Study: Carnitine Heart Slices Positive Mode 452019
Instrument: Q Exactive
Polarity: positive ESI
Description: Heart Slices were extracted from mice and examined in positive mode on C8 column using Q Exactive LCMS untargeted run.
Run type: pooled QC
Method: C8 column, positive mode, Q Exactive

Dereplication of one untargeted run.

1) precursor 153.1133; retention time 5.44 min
112.087	999	C5H10N3+
110.072	933	C5H8N3+
111.080	662
153.113	624	C7H13N4+ precursor
83.050	482
95.061	438	C5H7N2+
111.092	387	C6H11N2+
136.087	381	C7H10N3+
151.098	368
70.066	347	C4H8N+
83.061	320	C4H7N2+
85.076	285	C4H9N2+
68.050	239	C4H6N+
69.045	239	C3H5N2+
109.076	235	C6H9N2+
124.087	193	C6H10N3+
88.005	185
67.055	182	C5H7+
97.076	181	C5H9N2+
111.020	180
93.070	170
79.055	170
122.071	162	C6H8N3+
56.050	160	C3H6N+
72.045	159
71.061	153	C3H7N2+
55.055	141	C4H7+
134.071	123
111.056	115
58.066	111	C3H8N+
81.070	110
81.045	107	C4H5N2+
97.065	104
69.070	102	C5H9+
59.061	94	C2H7N2+
82.066	90	C5H8N+
Ion formula C7H13N4+; adduct and structure open.

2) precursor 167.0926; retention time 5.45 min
125.082	999	C5H9N4+
124.087	593	C6H10N3+
83.061	172	C4H7N2+
165.114	110
167.092	108	C7H11N4O+ precursor
122.071	87	C6H8N3+
109.076	75	C6H9N2+
148.087	69
56.050	67	C3H6N+
107.061	65	C6H7N2+
59.061	62	C2H7N2+
81.045	52	C4H5N2+
97.076	50	C5H9N2+
120.081	45
126.086	44
150.102	44
126.066	41	C5H8N3O+
82.066	41	C5H8N+
98.071	40
111.092	39
68.050	38
70.066	37
123.092	35
84.045	34
142.967	33
110.072	32
85.076	31
81.070	30
123.081	30
83.025	27
95.061	27
93.070	27
67.055	26
84.056	26
84.081	26
138.102	25
Ion C7H11N4O+, likely [M+H]+ of C7H10N4O; structure open. Likely class: Organonitrogen compounds.
Chance of each structure for C7H10N4O [M+H]+: CC(=O)Nc1nc(C)nc(C)n1 (in silico): 6% | CC(=O)Nc1nnc(C)c(C)n1 (in silico): 5% | N-[6-(methylamino)pyrimidin-4-yl]acetamide, CNc1cc(NC(C)=O)ncn1: 4% | none of these: 85%

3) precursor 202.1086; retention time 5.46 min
161.082	999	C8H9N4+
202.109	469	C10H12N5+ precursor
120.056	258	C6H6N3+
134.071	150	C7H8N3+
93.045	131	C5H5N2+
162.088	112
179.093	104
95.061	90	C5H7N2+
122.071	88	C6H8N3+
79.030	81	C4H3N2+
175.098	75	C9H11N4+
121.064	74
119.061	72	C7H7N2+
136.087	70	C7H10N3+
135.066	69	C6H7N4+
163.097	69	C8H11N4+
107.061	64	C6H7N2+
160.087	64	C9H10N3+
67.030	63	C3H3N2+
68.050	63	C4H6N+
81.045	61	C4H5N2+
56.050	54	C3H6N+
66.034	54	C4H4N+
160.074	48
159.066	46	C8H7N4+
109.076	43	C6H9N2+
132.055	41	C7H6N3+
96.045	40
108.056	40	C5H6N3+
124.087	40
200.092	39
146.071	38
54.035	38
121.076	37
148.087	36
110.072	35
Ion formula C10H12N5+; adduct and structure open.

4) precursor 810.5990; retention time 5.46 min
184.073	999	C5H15NO4P+
86.097	314	C5H12N+
125.000	214	C2H6O4P+
60.081	58	C3H10N+
185.077	55
71.073	34
98.984	33
104.107	20
Fragments are those of a phosphatidylcholine. Mass fits PC 38:4, C46H84NO8P, as [M+H]+.

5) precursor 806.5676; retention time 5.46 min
184.073	999	C5H15NO4P+
86.097	329	C5H12N+
125.000	226	C2H6O4P+
60.081	67	C3H10N+
185.077	41
71.073	37
98.984	35
Fragments are those of a phosphatidylcholine. Mass fits PC 38:6, C46H80NO8P, as [M+H]+.

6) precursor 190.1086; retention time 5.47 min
149.082	999	C7H9N4+
190.109	932	C9H12N5+ precursor
148.087	807	C8H10N3+
107.061	529	C6H7N2+
110.071	360	C5H8N3+
122.071	336	C6H8N3+
108.056	279	C5H6N3+
67.030	252	C3H3N2+
150.090	245
81.045	225	C4H5N2+
80.050	225	C5H6N+
163.098	209	C8H11N4+
173.082	202	C9H9N4+
109.076	198	C6H9N2+
111.080	185
134.071	169	C7H8N3+
66.034	167	C4H4N+
150.103	163	C8H12N3+
95.061	154	C5H7N2+
68.050	151	C4H6N+
124.087	151	C6H10N3+
151.097	150	C7H11N4+
56.050	147	C3H6N+
147.066	138	C7H7N4+
83.061	137	C4H7N2+
120.056	137	C6H6N3+
136.087	128	C7H10N3+
121.076	114	C7H9N2+
146.071	111	C8H8N3+
161.082	108	C8H9N4+
97.076	108	C5H9N2+
132.056	103	C7H6N3+
175.098	100
172.087	96
188.093	93
105.070	90
Ion formula C9H12N5+; adduct and structure open.

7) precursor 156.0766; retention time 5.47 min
110.071	999	C5H8N3+
69.045	867	C3H5N2+
98.048	521
112.087	520	C5H10N3+
114.066	462	C4H8N3O+
139.074	420	C6H9N3O+•
114.103	397
67.055	384	C5H7+
70.066	377	C4H8N+
154.097	369
95.086	361
72.045	355	C3H6NO+
56.050	353	C3H6N+
69.070	353	C5H9+
55.055	323	C4H7+
156.080	321
111.092	320
87.056	312	C3H7N2O+
95.061	308	C5H7N2+
97.065	306
97.076	295	C5H9N2+
81.070	260
83.061	249	C4H7N2+
85.076	249	C4H9N2+
72.081	245	C4H10N+
109.101	243
113.071	237	C5H9N2O+
86.060	235	C4H8NO+
58.066	229	C3H8N+
109.076	227
68.050	215	C4H6N+
59.061	186	C2H7N2+
93.070	185
71.061	183	C3H7N2+
83.050	167	C5H7O+
73.077	167	C3H9N2+
Ion C6H10N3O2+, likely [M+H]+ of C6H9N3O2; structure open.
Chance of each structure for C6H9N3O2 [M+H]+: histidine, NC(Cc1c[nH]cn1)C(=O)O: 28% | none of these: 72%

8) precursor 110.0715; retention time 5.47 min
110.071	999
69.045	196	C3H5N2+
68.050	123	C4H6N+
70.066	95	C4H8N+
83.061	55	C4H7N2+
88.005	42
93.045	36	C5H5N2+
108.056	22
56.050	18	C3H6N+
81.045	18	C4H5N2+
71.061	17	C3H7N2+
82.066	16
67.055	14
85.076	14
94.065	14
95.061	12
67.030	11	C3H3N2+
108.068	6
89.002	5
81.070	5
79.000	5
84.081	5
Ion formula C5H8N3+; adduct and structure open.

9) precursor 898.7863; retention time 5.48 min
81.070	999	C6H9+
67.055	945	C5H7+
601.518	791	C39H69O4+
95.086	790	C7H11+
599.502	557	C39H67O4+
79.055	466	C6H7+
93.070	464	C7H9+
69.070	438	C5H9+
277.216	330	C18H29O2+
109.101	294	C8H13+
615.497	289
83.086	281	C6H11+
603.533	280
602.521	270
91.055	265	C7H7+
107.086	252	C8H11+
184.073	251
600.506	248
121.101	234	C9H13+
105.070	195	C8H9+
135.117	194	C10H15+
71.086	166	C5H11+
97.102	161	C7H13+
179.143	158	C12H19O+
119.086	147	C9H11+
123.117	114	C9H15+
616.500	112
133.101	112	C10H13+
617.509	98
95.049	91	C6H7O+
81.034	89	C5H5O+
151.112	88	C10H15O+
147.117	87	C11H15+
161.132	82	C12H17+
86.097	78
263.236	77	C18H31O+
Level 3: TG 54:5 | C57H100O6 | [M+NH4]+.

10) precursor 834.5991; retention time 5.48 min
184.073	999	C5H15NO4P+
86.097	293	C5H12N+
125.000	202	C2H6O4P+
60.081	60	C3H10N+
185.077	38
73.047	35
71.073	32
98.984	27
[M+H]+ of PC 40:6, C48H84NO8P (rule-based lipid annotation).

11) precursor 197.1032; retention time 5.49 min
91.055	999
113.082	136	C4H9N4+
110.072	110	C5H8N3+
81.070	104	C6H9+
137.082	95	C6H9N4+
155.093	90	C6H11N4O+
95.086	85
70.066	82	C4H8N+
67.055	77	C5H7+
179.093	74	C8H11N4O+
69.070	70	C5H9+
85.076	65	C4H9N2+
93.070	64
95.061	64	C5H7N2+
79.055	62	C6H7+
55.055	60	C4H7+
74.097	59
112.087	59	C5H10N3+
151.098	57	C7H11N4+
197.103	55	C8H13N4O2+ precursor
56.050	54	C3H6N+
97.076	52	C5H9N2+
71.050	47	C4H7O+
111.092	46	C6H11N2+
195.122	46
107.086	45
57.071	43	C4H9+
124.087	43	C6H10N3+
109.076	43	C6H9N2+
83.061	43	C4H7N2+
181.101	42
153.113	41	C7H13N4+
83.086	40	C6H11+
68.050	40
136.087	39
92.058	39
Ion formula C8H13N4O2+; adduct and structure open. Another ion of the same compound would help confirm this.

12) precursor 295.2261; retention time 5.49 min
81.070	999	C6H9+
95.086	837	C7H11+
67.055	795	C5H7+
69.070	713	C5H9+
57.071	610	C4H9+
79.055	607	C6H7+
59.050	481	C3H7O+
93.070	453	C7H9+
277.215	450
55.055	442	C4H7+
109.101	423	C8H13+
295.227	391	C18H31O3+ precursor
91.055	381	C7H7+
107.086	360	C8H11+
121.101	333	C9H13+
71.086	325	C5H11+
135.117	319	C10H15+
279.231	319
119.086	254	C9H11+
278.219	253
83.086	236	C6H11+
71.050	233	C4H7O+
107.061	231
133.101	228	C10H13+
97.102	216	C7H13+
172.086	210
95.050	142	C6H7O+
105.070	141	C8H9+
148.087	139
134.071	135
253.120	134
122.072	134
151.111	133	C10H15O+
173.082	130
213.113	127
149.132	125	C11H17+
Ion formula C18H31O3+; adduct and structure open.
